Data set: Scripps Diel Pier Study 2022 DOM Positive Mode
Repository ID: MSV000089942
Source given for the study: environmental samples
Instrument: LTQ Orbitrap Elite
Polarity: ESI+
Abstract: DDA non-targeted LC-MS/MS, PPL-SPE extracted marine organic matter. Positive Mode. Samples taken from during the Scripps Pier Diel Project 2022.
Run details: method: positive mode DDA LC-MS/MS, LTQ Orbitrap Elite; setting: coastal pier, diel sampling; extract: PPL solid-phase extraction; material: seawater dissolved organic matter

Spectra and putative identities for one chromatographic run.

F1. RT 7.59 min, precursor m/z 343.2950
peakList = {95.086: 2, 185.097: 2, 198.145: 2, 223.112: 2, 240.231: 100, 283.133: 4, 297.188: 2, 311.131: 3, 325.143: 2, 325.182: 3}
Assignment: The ion is C19H39N2O3+. Likely class: Carboxylic acids and derivatives.
Annotated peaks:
240.231 C15H30NO+

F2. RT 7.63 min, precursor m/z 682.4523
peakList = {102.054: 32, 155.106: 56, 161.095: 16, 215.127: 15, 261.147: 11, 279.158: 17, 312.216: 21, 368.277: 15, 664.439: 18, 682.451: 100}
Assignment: Tentative composition C37H64NO10+.
Annotated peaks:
102.054 C4H8NO2+
155.106 C9H15O2+
161.095 C11H13O+
215.127 C11H19O4+
261.147 C16H21O3+
279.158 C16H23O4+
312.216 C17H30NO4+
368.277 C21H38NO4+
664.439 C37H62NO9+ (H2O lost)
682.451 precursor

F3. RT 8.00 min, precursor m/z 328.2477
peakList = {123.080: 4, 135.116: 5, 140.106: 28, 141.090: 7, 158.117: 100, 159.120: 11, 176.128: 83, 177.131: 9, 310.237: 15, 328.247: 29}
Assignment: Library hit: C1CCCCC(C)OC(=O)CC(O)C(CC(C)C)NC(=O)CC1; C18H33NO4; [M+H]+.
Annotated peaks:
123.080 C8H11O+
135.116 C10H15+
140.106 C8H14NO+
158.117 C8H16NO2+
176.128 C8H18NO3+
310.237 C18H32NO3+ (H2O lost)
328.247 precursor

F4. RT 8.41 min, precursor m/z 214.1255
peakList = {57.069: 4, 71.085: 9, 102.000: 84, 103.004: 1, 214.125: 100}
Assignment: [M+H]+ of C11H19NOS: Octhilinone, CCCCCCCCn1sccc1=O.
Structure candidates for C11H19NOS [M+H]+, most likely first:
Octhilinone, CCCCCCCCn1sccc1=O (0.97)
none of these (0.03)
Annotated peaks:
57.069 C4H9+ (*CCCC)
71.085 C5H11+ (*CCCCC)
102.000 C3H4NOS+
214.125 precursor

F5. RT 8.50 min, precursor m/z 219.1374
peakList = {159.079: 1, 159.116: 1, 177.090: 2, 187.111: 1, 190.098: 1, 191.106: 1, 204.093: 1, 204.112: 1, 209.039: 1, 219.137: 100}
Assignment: The ion is C14H19O2+.
Annotated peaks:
159.079 C11H11O+ (C3H8O lost)
159.116 C12H15+ (C2H4O2 lost)
177.090 C11H13O2+ (C3H6 lost)
187.111 C13H15O+ (CH4O lost)
190.098 C12H14O2+•
191.106 C12H15O2+ (C2H4 lost)
219.137 precursor

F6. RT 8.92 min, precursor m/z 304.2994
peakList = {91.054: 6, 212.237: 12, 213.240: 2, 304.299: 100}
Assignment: Benzododecinium, CCCCCCCCCCCC[N+](C)(C)Cc1ccccc1 or a close isomer (C21H38N, [M]+).
Structure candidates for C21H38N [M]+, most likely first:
Benzododecinium, CCCCCCCCCCCC[N+](C)(C)Cc1ccccc1 (0.97)
none of these (0.03)
Annotated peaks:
91.054 C7H7+
212.237 C14H30N+ (C7H8 lost)
304.299 precursor

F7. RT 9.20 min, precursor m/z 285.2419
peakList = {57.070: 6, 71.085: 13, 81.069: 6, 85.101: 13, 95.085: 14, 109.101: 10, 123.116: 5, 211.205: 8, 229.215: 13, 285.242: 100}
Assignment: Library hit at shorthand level: MG 14:0 | C17H34O4 | [M+H-H2O]+.
Annotated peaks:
57.070 C4H9+
71.085 C5H11+
81.069 C6H9+
85.101 C6H13+
95.085 C7H11+
109.101 C8H13+
123.116 C9H15+
211.205 C14H27O+ (C3H6O2 lost)
229.215 C14H29O2+ (C3H4O lost)
285.242 precursor

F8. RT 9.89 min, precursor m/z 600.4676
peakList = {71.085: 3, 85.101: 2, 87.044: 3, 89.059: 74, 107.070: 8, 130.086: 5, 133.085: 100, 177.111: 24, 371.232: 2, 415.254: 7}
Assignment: Polidocanol, CCCCCCCCCCCCOCCOCCOCCOCCOCCOCCOCCOCCOCCO or a close isomer (C30H62O10, [M+NH4]+).
Structure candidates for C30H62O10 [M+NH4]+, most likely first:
Polidocanol, CCCCCCCCCCCCOCCOCCOCCOCCOCCOCCOCCOCCOCCO (0.43)
none of these (0.57)
Annotated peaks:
89.059 C4H9O2+
107.070 C4H11O3+
133.085 C6H13O3+
177.111 C8H17O4+

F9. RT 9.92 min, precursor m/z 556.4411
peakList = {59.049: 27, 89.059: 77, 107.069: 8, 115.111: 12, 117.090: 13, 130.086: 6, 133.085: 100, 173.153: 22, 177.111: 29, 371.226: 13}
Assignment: The ion is C28H62NO9+.
Annotated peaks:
59.049 C3H7O+
89.059 C4H9O2+
107.069 C4H11O3+
115.111 C7H15O+
117.090 C6H13O2+
133.085 C6H13O3+
173.153 C10H21O2+
177.111 C8H17O4+
371.226 C16H35O9+

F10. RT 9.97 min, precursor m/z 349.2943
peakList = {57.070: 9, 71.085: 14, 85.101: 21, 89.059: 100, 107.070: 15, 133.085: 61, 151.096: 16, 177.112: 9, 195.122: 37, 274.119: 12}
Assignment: C19H41O5+; most likely C19H40O5 as [M+H]+. No structure assigned. Likely class: Organooxygen compounds.
Structure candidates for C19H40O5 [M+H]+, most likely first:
2-[2-[2-(2-undecoxyethoxy)ethoxy]ethoxy]ethanol, CCCCCCCCCCCOCCOCCOCCOCCO (0.30)
2-[2-[2-[2-(3-methyldecoxy)ethoxy]ethoxy]ethoxy]ethanol, CCCCCCCC(C)CCOCCOCCOCCOCCO (0.06)
2-[2-[2-[2-(2-methyldecoxy)ethoxy]ethoxy]ethoxy]ethanol, CCCCCCCCC(C)COCCOCCOCCOCCO (0.05)
2-[2-[2-[2-(9-methyldecoxy)ethoxy]ethoxy]ethoxy]ethanol, CC(C)CCCCCCCCOCCOCCOCCOCCO (0.04)
2-[2-[2-[2-(4-methyldecoxy)ethoxy]ethoxy]ethoxy]ethanol, CCCCCCC(C)CCCOCCOCCOCCOCCO (0.03)
none of these (0.52)
Annotated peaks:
57.070 C4H9+
71.085 C5H11+
85.101 C6H13+
107.070 C4H11O3+
151.096 C6H15O4+
195.122 C8H19O5+

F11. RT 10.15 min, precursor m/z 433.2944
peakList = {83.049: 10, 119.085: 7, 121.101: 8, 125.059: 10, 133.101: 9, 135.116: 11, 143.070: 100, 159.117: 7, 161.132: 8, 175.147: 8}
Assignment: The ion is C26H41O5+.
Annotated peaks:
83.049 C5H7O+
119.085 C9H11+
121.101 C9H13+
125.059 C7H9O2+
133.101 C10H13+
135.116 C10H15+
143.070 C7H11O3+
159.117 C12H15+
161.132 C12H17+
175.147 C13H19+

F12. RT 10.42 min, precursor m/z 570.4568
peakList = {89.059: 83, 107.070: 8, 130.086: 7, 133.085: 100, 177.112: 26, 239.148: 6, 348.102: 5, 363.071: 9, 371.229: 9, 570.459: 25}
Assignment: C29H64NO9+; most likely C29H60O9 as [M+NH4]+. No structure assigned. Likely class: Organooxygen compounds.
Structure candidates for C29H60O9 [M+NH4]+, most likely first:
CCCCCCCCCCCC(C)OCCOCCOCCOCCOCCOCCOCCOCCO (0.26)
CCCCCCCCCCCCCOCCOCCOCCOCCOCCOCCOCCOCCO (0.14)
CCCCCCCCCCC(CC)OCCOCCOCCOCCOCCOCCOCCOCCO (in silico) (0.04)
CCCCCCC(CCCCCC)OCCOCCOCCOCCOCCOCCOCCOCCO (in silico) (0.03)
none of these (0.53)
Annotated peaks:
89.059 C4H9O2+
107.070 C4H11O3+
133.085 C6H13O3+
177.112 C8H17O4+
239.148 C10H23O6+
570.459 precursor

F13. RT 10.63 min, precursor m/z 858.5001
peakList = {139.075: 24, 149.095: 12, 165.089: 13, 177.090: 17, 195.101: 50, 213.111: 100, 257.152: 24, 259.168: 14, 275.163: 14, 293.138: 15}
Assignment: The ion is C47H72NO13+.
Annotated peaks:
139.075 C8H11O2+
149.095 C10H13O+
165.089 C10H13O2+
177.090 C11H13O2+
195.101 C11H15O3+
213.111 C11H17O4+
257.152 C17H21O2+
259.168 C17H23O2+
275.163 C17H23O3+
293.138 C16H21O5+

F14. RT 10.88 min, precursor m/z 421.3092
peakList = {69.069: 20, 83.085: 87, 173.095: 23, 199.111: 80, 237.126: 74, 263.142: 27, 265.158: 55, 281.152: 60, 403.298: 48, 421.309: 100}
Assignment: The ion is C29H41O2+.
Annotated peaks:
69.069 C5H9+
83.085 C6H11+
173.095 C12H13O+
199.111 C14H15O+
237.126 C17H17O+
263.142 C19H19O+
265.158 C19H21O+
281.152 C19H21O2+
403.298 C29H39O+ (H2O lost)
421.309 precursor

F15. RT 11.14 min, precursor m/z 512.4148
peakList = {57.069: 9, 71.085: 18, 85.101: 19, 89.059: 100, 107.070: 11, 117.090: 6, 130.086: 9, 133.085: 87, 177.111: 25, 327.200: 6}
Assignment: The ion is C26H58NO8+.
Annotated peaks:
57.069 C4H9+
71.085 C5H11+
85.101 C6H13+
89.059 C4H9O2+
107.070 C4H11O3+
117.090 C6H13O2+
133.085 C6H13O3+
177.111 C8H17O4+
327.200 C14H31O8+

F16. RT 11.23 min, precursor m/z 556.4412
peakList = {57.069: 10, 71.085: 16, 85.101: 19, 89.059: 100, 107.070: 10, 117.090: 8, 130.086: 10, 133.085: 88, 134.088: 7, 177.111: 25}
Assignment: The ion is C28H62NO9+.
Annotated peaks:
57.069 C4H9+
71.085 C5H11+
85.101 C6H13+
89.059 C4H9O2+
107.070 C4H11O3+
117.090 C6H13O2+
133.085 C6H13O3+
177.111 C8H17O4+

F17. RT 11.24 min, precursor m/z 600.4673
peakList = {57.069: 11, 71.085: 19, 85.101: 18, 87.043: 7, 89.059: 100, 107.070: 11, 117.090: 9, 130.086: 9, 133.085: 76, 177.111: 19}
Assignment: The ion is C30H66NO10+. Likely class: Organooxygen compounds.
Annotated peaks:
57.069 C4H9+
71.085 C5H11+
85.101 C6H13+
87.043 C4H7O2+
89.059 C4H9O2+
107.070 C4H11O3+
117.090 C6H13O2+
133.085 C6H13O3+
177.111 C8H17O4+

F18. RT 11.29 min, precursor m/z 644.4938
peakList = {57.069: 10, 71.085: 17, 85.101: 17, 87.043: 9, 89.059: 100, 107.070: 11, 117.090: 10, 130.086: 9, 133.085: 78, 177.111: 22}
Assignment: C32H70NO11+; most likely C32H66O11 as [M+NH4]+. No structure assigned.
Structure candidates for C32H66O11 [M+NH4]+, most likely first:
CCCCCCCCCCCCOCCOCCOCCOCCOCCOCCOCCOCCOCCOCCO (0.53)
none of these (0.47)
Annotated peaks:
57.069 C4H9+
71.085 C5H11+
85.101 C6H13+
87.043 C4H7O2+
89.059 C4H9O2+
107.070 C4H11O3+
117.090 C6H13O2+
133.085 C6H13O3+
177.111 C8H17O4+

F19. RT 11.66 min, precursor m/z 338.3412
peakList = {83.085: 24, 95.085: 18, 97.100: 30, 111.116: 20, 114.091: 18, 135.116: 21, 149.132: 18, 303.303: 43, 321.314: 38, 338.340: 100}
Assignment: C22H44NO+; most likely C22H43NO as [M+H]+. No structure assigned.
Annotated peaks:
83.085 C6H11+
95.085 C7H11+
97.100 C7H13+
111.116 C8H15+
114.091 C6H12NO+
135.116 C10H15+
149.132 C11H17+
303.303 C22H39+ (H2O + NH3 lost)
321.314 C22H41O+ (NH3 lost)
338.340 precursor

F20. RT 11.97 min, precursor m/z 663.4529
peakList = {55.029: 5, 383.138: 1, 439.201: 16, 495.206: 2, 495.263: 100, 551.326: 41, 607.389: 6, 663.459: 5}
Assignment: Tris(2,4-di-tert-butylphenyl)phosphate, C42H63O4P, [M+H]+, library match (level 2). SMILES C(C)(C)(C)c1ccc(OP(=O)(Oc2ccc(C(C)(C)C)cc2C(C)(C)C)Oc2ccc(C(C)(C)C)cc2C(C)(C)C)c(C(C)(C)C)c1.
Annotated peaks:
383.138 C22H24O4P+
439.201 C26H32O4P+
495.263 C30H40O4P+
551.326 C34H48O4P+
607.389 C38H56O4P+ (C4H8 lost)

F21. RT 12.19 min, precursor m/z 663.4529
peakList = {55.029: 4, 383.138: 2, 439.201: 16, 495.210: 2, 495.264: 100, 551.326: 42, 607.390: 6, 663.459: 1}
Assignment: C42H63O4P, seen as [M+H]+. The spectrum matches Tris(2,4-di-tert-butylphenyl)phosphate, CC(C)(C)c1ccc(OP(=O)(Oc2ccc(C(C)(C)C)cc2C(C)(C)C)Oc2ccc(C(C)(C)C)cc2C(C)(C)C)c(C(C)(C)C)c1 (MSI level 2).
Annotated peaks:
383.138 C22H24O4P+
439.201 C26H32O4P+
495.264 C30H40O4P+
551.326 C34H48O4P+
607.390 C38H56O4P+ (C4H8 lost)

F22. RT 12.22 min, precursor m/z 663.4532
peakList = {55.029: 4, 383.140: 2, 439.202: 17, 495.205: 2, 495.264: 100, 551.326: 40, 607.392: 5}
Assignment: C42H63O4P, seen as [M+H]+. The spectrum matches Tris(2,4-di-tert-butylphenyl)phosphate, CC(C)(C)c1ccc(OP(=O)(Oc2ccc(C(C)(C)C)cc2C(C)(C)C)Oc2ccc(C(C)(C)C)cc2C(C)(C)C)c(C(C)(C)C)c1 (MSI level 2).
Annotated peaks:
383.140 C22H24O4P+
439.202 C26H32O4P+
495.264 C30H40O4P+
551.326 C34H48O4P+

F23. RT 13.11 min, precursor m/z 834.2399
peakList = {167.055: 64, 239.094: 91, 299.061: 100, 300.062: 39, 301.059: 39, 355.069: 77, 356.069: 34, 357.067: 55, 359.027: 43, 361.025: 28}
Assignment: No annotation.

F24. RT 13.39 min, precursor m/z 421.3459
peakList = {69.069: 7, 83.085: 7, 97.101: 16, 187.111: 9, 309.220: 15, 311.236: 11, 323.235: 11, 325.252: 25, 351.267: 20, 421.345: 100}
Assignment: The ion is C30H45O+.
Annotated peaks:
69.069 C5H9+
83.085 C6H11+
97.101 C7H13+
187.111 C13H15O+
309.220 C22H29O+
311.236 C22H31O+
323.235 C23H31O+ (C7H14 lost)
325.252 C23H33O+ (C7H12 lost)
351.267 C25H35O+ (C5H10 lost)
421.345 precursor

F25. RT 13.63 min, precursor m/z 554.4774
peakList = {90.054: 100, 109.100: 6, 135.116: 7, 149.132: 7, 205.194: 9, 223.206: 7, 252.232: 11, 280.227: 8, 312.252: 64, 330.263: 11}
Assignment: C33H64NO5+; most likely C33H63NO5 as [M+H]+. No structure assigned.
Structure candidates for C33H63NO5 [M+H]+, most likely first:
COC(=O)CNC(=O)CC(CCCCCCCCCC(C)C)OC(=O)CCCCCCCCCCCC(C)C (in silico) (0.21)
none of these (0.79)
Annotated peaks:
90.054 C3H8NO2+
109.100 C8H13+
135.116 C10H15+
149.132 C11H17+
205.194 C15H25+
252.232 C16H30NO+
280.227 C17H30NO2+
312.252 C18H34NO3+
330.263 C18H36NO4+

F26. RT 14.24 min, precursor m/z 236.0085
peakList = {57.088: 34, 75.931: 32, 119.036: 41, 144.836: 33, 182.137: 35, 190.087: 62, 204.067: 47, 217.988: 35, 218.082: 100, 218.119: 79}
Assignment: Unknown.

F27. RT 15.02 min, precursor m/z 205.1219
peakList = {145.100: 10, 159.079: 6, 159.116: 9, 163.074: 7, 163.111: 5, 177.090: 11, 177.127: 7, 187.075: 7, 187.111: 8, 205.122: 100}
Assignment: The ion is C13H17O2+.
Annotated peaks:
145.100 C11H13+ (C2H4O2 lost)
159.079 C11H11O+ (C2H6O lost)
159.116 C12H15+ (CH2O2 lost)
163.074 C10H11O2+ (C3H6 lost)
163.111 C11H15O+ (C2H2O lost)
177.090 C11H13O2+ (C2H4 lost)
177.127 C12H17O+ (CO lost)
187.111 C13H15O+ (H2O lost)
205.122 precursor

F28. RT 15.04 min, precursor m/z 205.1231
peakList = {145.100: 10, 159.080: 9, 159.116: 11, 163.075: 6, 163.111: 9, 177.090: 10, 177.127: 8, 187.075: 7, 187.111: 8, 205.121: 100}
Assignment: The ion is C13H17O2+.
Annotated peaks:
145.100 C11H13+ (C2H4O2 lost)
159.080 C11H11O+ (C2H6O lost)
159.116 C12H15+ (CH2O2 lost)
163.075 C10H11O2+ (C3H6 lost)
163.111 C11H15O+ (C2H2O lost)
177.090 C11H13O2+ (C2H4 lost)
177.127 C12H17O+ (CO lost)
187.111 C13H15O+ (H2O lost)
205.121 precursor

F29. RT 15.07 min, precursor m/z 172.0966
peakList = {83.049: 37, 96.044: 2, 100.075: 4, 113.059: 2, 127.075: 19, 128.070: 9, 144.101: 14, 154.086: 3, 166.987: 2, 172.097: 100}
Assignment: Tentative composition C8H14NO3+.
Annotated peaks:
83.049 C5H7O+ (C3H7NO2 lost)
96.044 C5H6NO+ (C3H8O2 lost)
100.075 C5H10NO+ (C3H4O2 lost)
113.059 C6H9O2+ (C2H5NO lost)
127.075 C7H11O2+ (CH3NO lost)
128.070 C6H10NO2+ (C2H4O lost)
144.101 C7H14NO2+ (CO lost)
154.086 C8H12NO2+ (H2O lost)
172.097 precursor

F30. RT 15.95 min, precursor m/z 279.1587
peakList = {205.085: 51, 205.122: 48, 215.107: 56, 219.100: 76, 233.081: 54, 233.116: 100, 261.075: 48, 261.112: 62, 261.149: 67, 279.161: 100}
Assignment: C16H23O4+; most likely C16H22O4 as [M+H]+. No structure assigned.
Structure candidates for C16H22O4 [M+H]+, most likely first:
Dibutyl phthalate, CCCCOC(=O)c1ccccc1C(=O)OCCCC (0.15)
none of these (0.85)
Annotated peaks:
205.085 C12H13O3+ (C4H10O lost)
205.122 C13H17O2+ (C3H6O2 lost)
219.100 C13H15O3+ (C3H8O lost)
233.116 C14H17O3+ (C2H6O lost)
